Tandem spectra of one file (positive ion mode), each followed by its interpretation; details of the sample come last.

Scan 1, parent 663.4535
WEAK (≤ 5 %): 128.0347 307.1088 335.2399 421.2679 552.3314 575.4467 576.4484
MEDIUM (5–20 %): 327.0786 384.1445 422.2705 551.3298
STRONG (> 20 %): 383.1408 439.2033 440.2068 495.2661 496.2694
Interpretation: No confident match or formula. Retention time: 22.9 min.

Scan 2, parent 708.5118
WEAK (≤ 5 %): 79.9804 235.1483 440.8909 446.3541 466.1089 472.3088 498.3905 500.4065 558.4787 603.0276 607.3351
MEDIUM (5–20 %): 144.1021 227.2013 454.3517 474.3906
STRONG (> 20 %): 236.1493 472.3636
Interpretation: No confident match or formula. Retention time: 22.9 min.

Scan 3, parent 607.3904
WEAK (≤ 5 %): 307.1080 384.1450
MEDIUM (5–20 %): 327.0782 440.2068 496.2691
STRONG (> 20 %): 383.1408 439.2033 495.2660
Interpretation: Main product ions: 495.2660 C30H40O4P+, 439.2033 C26H32O4P+, 383.1408 C22H24O4P+, 327.0782 C18H16O4P+. Ion C38H56O4P+, likely [M+H]+ of C38H55O4P; structure open. Likely class: Organic phosphoric acids and derivatives. Retention time: 23.0 min.
Possible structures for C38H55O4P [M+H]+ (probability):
- 0.16 CC(C)(C)c1ccc(OP(=O)(Oc2ccc(C(C)(C)C)cc2C(C)(C)C)Oc2ccc(C(C)(C)C)cc2C(C)(C)C)cc1 (in silico)
- 0.05 (2-tert-butylphenyl) bis(2,4-ditert-butylphenyl) phosphate, CC(C)(C)c1ccc(OP(=O)(Oc2ccccc2C(C)(C)C)Oc2ccc(C(C)(C)C)cc2C(C)(C)C)c(C(C)(C)C)c1
- 0.79 other

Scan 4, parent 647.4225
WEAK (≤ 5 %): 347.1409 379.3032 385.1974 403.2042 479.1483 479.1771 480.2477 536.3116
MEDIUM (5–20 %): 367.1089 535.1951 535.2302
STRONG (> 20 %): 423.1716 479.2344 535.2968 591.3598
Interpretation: No confident match or formula. Retention time: 23.1 min.

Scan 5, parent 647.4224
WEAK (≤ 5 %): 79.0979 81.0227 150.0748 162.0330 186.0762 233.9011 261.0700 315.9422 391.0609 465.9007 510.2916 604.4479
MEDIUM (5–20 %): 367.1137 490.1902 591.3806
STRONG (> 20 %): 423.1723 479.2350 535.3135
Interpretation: Unassigned. Retention time: 23.1 min.

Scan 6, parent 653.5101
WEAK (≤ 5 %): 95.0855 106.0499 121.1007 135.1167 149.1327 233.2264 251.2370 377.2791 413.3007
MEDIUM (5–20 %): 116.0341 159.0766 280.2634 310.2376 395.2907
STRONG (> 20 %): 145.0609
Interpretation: Fragments: 395.2907 C22H39N2O4+, 310.2376 C18H32NO3+, 280.2634 C18H34NO+, 159.0766 C6H11N2O3+, 145.0609 C5H9N2O3+, 116.0341 C4H6NO3+. Ion C37H69N2O7+, likely [M+H]+ of C37H68N2O7; structure open. Likely class: Carboxylic acids and derivatives. Retention time: 23.2 min.
Possible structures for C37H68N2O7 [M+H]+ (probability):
- 0.46 CC(C)CCCCCCCC=CCCC(=O)OC(CCCCCCCCCCCC(C)C)CC(=O)NCC(=O)NC(CO)C(=O)O
- 0.09 CCCCCC=CCCCCCCCC(=O)OC(CCCCCCCC)CCCCCCCC(=O)NCC(=O)NC(CO)C(=O)O
- 0.45 other

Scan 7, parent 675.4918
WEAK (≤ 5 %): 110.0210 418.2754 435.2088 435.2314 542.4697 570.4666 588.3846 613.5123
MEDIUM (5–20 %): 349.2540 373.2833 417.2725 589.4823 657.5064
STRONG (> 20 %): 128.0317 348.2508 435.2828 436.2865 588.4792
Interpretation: Fragments: 435.2828 C22H40N2NaO5+, 417.2725 C22H38N2NaO4+, 348.2508 C19H35NNaO3+, 128.0317 C3H7NNaO3+. Ion C37H68N2NaO7+, likely [M+Na]+ of C37H68N2O7; structure open. Likely class: Carboxylic acids and derivatives. Retention time: 23.2 min.
Possible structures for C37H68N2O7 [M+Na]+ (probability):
- 0.45 CC(C)CCCCCCCC=CCCC(=O)OC(CCCCCCCCCCCC(C)C)CC(=O)NCC(=O)NC(CO)C(=O)O
- 0.10 CCCCCC=CCCCCCCCC(=O)OC(CCCCCCCC)CCCCCCCC(=O)NCC(=O)NC(CO)C(=O)O
- 0.03 CCCCCC=CCCCCCCCC(=O)OC(CCCCCCC)CCCCCCCCC(=O)NCC(=O)NC(CO)C(=O)O (in silico)
- 0.42 other

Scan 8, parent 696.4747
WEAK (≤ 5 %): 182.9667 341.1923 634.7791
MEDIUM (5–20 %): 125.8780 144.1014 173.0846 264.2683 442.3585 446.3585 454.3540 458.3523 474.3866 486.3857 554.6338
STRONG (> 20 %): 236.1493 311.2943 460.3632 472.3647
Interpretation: No confident match or formula. Retention time: 23.3 min.

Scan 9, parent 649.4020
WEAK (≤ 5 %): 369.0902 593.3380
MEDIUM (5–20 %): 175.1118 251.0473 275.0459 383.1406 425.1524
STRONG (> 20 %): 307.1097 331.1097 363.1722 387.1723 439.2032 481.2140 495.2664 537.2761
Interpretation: No annotation. Retention time: 23.4 min.

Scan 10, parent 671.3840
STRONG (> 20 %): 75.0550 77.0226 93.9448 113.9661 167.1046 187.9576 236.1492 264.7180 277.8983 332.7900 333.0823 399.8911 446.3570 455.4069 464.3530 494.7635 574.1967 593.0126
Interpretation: No annotation. Retention time: 23.4 min.

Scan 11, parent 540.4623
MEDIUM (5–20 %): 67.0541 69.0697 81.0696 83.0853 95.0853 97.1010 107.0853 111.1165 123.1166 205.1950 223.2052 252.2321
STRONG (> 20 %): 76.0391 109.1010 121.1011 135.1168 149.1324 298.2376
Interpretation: Peaks explained: 149.1324 C11H17+, 135.1168 C10H15+, 121.1011 C9H13+, 76.0391 C2H6NO2+. Composition C32H62NO5+; not identified further. Likely class: Carboxylic acids and derivatives. Retention time: 23.5 min.

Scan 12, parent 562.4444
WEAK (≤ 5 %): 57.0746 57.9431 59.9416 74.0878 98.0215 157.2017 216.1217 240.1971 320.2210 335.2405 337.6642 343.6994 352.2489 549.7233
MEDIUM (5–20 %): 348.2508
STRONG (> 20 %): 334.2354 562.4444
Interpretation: Fragments: 352.2489 C20H34NO4+, 348.2508 C19H35NNaO3+, 334.2354 C18H33NNaO3+. Ion C32H61NNaO5+, likely [M+Na]+ of C32H61NO5; structure open. Likely class: Carboxylic acids and derivatives. Retention time: 23.7 min.
Possible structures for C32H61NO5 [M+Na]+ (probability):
- 0.14 2-(8-tetradecanoyloxyhexadecanoylamino)acetic acid, CCCCCCCCCCCCCC(=O)OC(CCCCCCCC)CCCCCCC(=O)NCC(=O)O
- 0.07 CC(C)CCCCCCCCCCC(=O)OC(CCCCCCCCCCC(C)C)CC(=O)NCC(=O)O
- 0.06 CCCCCCCCCCCCCC(=O)OC(CCCCCCCCCCCCC)CC(=O)NCC(=O)O (in silico)
- 0.73 other

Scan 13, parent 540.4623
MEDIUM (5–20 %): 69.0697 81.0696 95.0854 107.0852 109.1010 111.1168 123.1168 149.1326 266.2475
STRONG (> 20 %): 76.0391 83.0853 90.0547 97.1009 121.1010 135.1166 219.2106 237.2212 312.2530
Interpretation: Fragments: 135.1166 C10H15+, 121.1010 C9H13+, 90.0547 C3H8NO2+, 76.0391 C2H6NO2+. Composition C32H62NO5+; not identified further. Likely class: Carboxylic acids and derivatives. Retention time: 23.7 min.

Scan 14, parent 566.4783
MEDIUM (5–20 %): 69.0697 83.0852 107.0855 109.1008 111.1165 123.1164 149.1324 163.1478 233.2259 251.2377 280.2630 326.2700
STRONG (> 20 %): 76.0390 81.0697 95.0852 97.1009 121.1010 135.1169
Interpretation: Fragments: 135.1169 C10H15+, 121.1010 C9H13+, 76.0390 C2H6NO2+. Ion C34H64NO5+, likely [M+H]+ of C34H63NO5; structure open. Likely class: Carboxylic acids and derivatives. Retention time: 23.8 min.
Possible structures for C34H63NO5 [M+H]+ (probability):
- 0.19 CC(C)CCCCCCCC=CCCC(=O)OC(CCCCCCCCCCCC(C)C)CC(=O)NCC(=O)O
- 0.06 CCCCCC=CCCCCCCCC(=O)OC(CCCCCCCC)CCCCCCCC(=O)NCC(=O)O
- 0.75 other

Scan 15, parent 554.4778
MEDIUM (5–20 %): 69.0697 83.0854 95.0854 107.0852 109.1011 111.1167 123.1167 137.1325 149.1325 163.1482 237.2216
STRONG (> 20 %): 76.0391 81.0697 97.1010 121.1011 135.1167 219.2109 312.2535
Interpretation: Fragments: 312.2535 C18H34NO3+, 219.2109 C16H27+, 135.1167 C10H15+, 121.1011 C9H13+, 81.0697 C6H9+, 76.0391 C2H6NO2+. Composition C33H64NO5+; not identified further. Likely class: Carboxylic acids and derivatives. Retention time: 23.9 min.

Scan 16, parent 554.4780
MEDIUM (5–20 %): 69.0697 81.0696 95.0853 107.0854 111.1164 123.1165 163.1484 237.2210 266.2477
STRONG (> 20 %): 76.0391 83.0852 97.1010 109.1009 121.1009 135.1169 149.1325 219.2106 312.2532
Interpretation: Assigned ions: 312.2532 C18H34NO3+, 76.0391 C2H6NO2+. Composition C33H64NO5+; not identified further. Likely class: Carboxylic acids and derivatives. Retention time: 24.0 min.

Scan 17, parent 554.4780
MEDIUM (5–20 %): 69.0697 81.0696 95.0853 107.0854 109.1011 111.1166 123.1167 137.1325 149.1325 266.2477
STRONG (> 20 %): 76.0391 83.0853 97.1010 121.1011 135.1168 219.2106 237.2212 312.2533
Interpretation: Assigned ions: 312.2533 C18H34NO3+, 237.2212 C16H29O+, 219.2106 C16H27+, 135.1168 C10H15+, 121.1011 C9H13+, 76.0391 C2H6NO2+. Composition C33H64NO5+; not identified further. Likely class: Carboxylic acids and derivatives. Retention time: 24.1 min.

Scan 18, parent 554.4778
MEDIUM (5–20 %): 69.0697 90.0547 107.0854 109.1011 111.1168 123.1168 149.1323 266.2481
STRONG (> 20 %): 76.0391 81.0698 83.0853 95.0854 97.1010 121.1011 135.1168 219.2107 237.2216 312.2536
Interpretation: Composition C33H64NO5+; not identified further. Likely class: Carboxylic acids and derivatives. Retention time: 24.1 min.

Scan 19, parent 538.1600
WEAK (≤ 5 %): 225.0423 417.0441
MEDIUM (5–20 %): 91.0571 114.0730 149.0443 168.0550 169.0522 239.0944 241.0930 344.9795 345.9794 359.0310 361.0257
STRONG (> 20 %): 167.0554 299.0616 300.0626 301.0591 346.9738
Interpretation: No confident match or formula. Retention time: 24.2 min.

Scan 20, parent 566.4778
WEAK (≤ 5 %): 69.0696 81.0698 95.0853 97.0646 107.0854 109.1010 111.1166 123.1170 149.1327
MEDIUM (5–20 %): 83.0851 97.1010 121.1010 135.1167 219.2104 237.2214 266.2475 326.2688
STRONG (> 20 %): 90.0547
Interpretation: Assigned ions: 266.2475 C17H32NO+, 121.1010 C9H13+, 90.0547 C3H8NO2+. Composition C34H64NO5+; not identified further. Likely class: Carboxylic acids and derivatives. Retention time: 24.2 min.

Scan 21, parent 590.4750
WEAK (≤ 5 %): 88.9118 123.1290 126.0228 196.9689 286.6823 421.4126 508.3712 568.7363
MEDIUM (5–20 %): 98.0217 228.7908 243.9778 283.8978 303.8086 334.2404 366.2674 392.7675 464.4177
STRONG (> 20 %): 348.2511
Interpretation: Ion C34H65NNaO5+, likely [M+Na]+ of C34H65NO5; structure open. Likely class: Carboxylic acids and derivatives. This ion alone may not settle the call. Retention time: 24.5 min.

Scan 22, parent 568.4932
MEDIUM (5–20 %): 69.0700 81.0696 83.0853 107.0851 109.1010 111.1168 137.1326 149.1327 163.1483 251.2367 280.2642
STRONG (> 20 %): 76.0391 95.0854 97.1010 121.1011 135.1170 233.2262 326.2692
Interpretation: Main product ions: 233.2262 C17H29+, 135.1170 C10H15+, 95.0854 C7H11+, 76.0391 C2H6NO2+. Composition C34H66NO5+; not identified further. Likely class: Carboxylic acids and derivatives. Retention time: 24.5 min.

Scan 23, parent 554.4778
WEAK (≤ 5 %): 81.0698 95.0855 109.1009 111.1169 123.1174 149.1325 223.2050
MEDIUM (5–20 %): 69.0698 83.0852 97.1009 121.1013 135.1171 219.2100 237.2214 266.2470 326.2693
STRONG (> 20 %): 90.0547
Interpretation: Fragment formulas: 326.2693 C19H36NO3+, 266.2470 C17H32NO+, 237.2214 C16H29O+, 135.1171 C10H15+, 121.1013 C9H13+, 90.0547 C3H8NO2+. Composition C33H64NO5+; not identified further. Likely class: Carboxylic acids and derivatives. Retention time: 24.5 min.

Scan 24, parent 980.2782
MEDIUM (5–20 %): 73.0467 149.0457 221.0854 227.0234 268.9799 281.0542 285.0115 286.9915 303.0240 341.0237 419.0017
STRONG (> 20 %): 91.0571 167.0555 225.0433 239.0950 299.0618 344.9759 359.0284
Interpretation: No confident match or formula. Retention time: 24.5 min.

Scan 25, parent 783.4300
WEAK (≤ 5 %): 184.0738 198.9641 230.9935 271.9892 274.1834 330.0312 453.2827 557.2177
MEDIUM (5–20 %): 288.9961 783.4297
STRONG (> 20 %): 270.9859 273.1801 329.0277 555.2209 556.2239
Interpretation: Not annotated. Retention time: 24.8 min.

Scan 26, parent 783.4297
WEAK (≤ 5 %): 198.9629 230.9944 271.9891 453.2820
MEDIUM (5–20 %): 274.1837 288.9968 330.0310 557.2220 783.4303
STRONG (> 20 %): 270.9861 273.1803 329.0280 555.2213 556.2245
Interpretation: Not annotated. Retention time: 24.8 min.

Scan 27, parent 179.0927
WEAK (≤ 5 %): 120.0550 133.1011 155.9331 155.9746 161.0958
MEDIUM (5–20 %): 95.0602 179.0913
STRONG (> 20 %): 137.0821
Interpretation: Main product ions: 137.0821 C6H9N4+, 95.0602 C5H7N2+. Composition C8H11N4O+; not identified further. Retention time: 25.1 min.

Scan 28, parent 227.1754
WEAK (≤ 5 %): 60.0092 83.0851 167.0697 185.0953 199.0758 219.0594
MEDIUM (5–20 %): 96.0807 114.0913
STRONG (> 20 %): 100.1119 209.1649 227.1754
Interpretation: Assigned ions: 209.1649 C12H21N2O+, 114.0913 C6H12NO+, 100.1119 C6H14N+, 96.0807 C6H10N+, 83.0851 C6H11+. Composition C12H23N2O2+; not identified further. Retention time: 25.1 min.

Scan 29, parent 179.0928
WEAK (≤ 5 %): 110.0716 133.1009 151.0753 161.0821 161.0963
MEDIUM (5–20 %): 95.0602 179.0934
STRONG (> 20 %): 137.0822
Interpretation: Fragment formulas: 137.0822 C6H9N4+, 95.0602 C5H7N2+. Composition C8H11N4O+; not identified further. Retention time: 25.3 min.

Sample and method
Source given for the study: environmental samples
MS platform: Q Exactive
Preparation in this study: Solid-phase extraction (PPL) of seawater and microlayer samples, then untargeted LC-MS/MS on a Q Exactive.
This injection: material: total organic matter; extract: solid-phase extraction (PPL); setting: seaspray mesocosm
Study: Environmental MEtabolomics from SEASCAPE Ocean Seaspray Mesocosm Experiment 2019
